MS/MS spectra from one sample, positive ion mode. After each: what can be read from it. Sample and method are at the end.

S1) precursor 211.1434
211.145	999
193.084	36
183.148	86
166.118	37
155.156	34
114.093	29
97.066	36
Ion C11H19N2O2+, likely [M+H]+ of C11H18N2O2; structure open. Class: Carboxylic acids and derivatives. RT = 6.3 min.
Peaks:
- 211.145 precursor
- 183.148 C10H19N2O+
- 114.093 C6H12NO+
- 97.066 C6H9O+
Possible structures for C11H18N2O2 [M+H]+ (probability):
- Cyclo(proline-leucine), CC(C)CC1NC(=O)C2CCCN2C1=O (37%)
- other (63%)

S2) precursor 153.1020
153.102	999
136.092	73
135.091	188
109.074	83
Ion C8H13N2O+, likely [M+H]+ of C8H12N2O; structure open. RT = 3.7 min.
Peaks:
- 153.102 precursor
- 135.091 C8H11N2+
Possible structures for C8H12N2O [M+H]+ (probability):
- 1-(6,7-dihydro-5H-pyrrolo[1,2-a]imidazol-2-yl)ethanol, CC(O)c1cn2c(n1)CCC2 (28%)
- 1-(6,7-dihydro-5H-pyrrolo[1,2-a]imidazol-3-yl)ethanol, CC(O)c1cnc2n1CCC2 (7%)
- other (65%)

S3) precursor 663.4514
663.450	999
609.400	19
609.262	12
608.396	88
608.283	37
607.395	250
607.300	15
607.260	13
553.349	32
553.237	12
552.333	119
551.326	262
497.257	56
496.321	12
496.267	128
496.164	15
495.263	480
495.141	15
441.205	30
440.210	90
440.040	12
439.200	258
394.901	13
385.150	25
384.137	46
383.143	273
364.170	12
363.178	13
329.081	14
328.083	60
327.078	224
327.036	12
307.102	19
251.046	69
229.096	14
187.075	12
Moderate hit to Tris(2,4-di-tert-butylphenyl)phosphate, CC(C)(C)c1ccc(OP(=O)(Oc2ccc(C(C)(C)C)cc2C(C)(C)C)Oc2ccc(C(C)(C)C)cc2C(C)(C)C)c(C(C)(C)C)c1; C42H63O4P as [M+H]+. The formula is firmer than the structure. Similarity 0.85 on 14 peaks. RT = 9.0 min.
Peaks:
- 663.450 precursor
- 607.395 C38H56O4P+
- 551.326 C34H48O4P+
- 495.263 C30H40O4P+
- 439.200 C26H32O4P+
- 383.143 C22H24O4P+

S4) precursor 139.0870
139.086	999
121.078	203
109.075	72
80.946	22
Ion C7H11N2O+, likely [M+H]+ of C7H10N2O; structure open. RT = 4.2 min.
Peaks:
- 139.086 precursor
- 121.078 C7H9N2+
- 109.075 C6H9N2+
Possible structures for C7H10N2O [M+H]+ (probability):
- CCc1cncc(CO)n1 (in silico) (10%)
- (2-prop-2-enyl-1H-imidazol-5-yl)methanol, C=CCc1ncc(CO)[nH]1 (8%)
- 3-(2-methyl-1H-imidazol-5-yl)prop-2-en-1-ol, Cc1ncc(C=CCO)[nH]1 (4%)
- other (78%)

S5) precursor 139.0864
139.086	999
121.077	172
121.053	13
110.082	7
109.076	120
Ion C7H11N2O+, likely [M+H]+ of C7H10N2O; structure open. RT = 1.0 min.
Peaks:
- 139.086 precursor
- 121.077 C7H9N2+
- 109.076 C6H9N2+
Possible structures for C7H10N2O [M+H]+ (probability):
- 3-(2-methyl-1H-imidazol-5-yl)prop-2-en-1-ol, Cc1ncc(C=CCO)[nH]1 (15%)
- 2-(6-methylpyrazin-2-yl)ethanol, Cc1cncc(CCO)n1 (6%)
- (2,5-dimethylpyrimidin-4-yl)methanol, Cc1ncc(C)c(CO)n1 (6%)
- other (73%)

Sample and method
MS platform: maXis
Sample metadata: run type: blank
Project: Staphylococcus healthy skin isolates
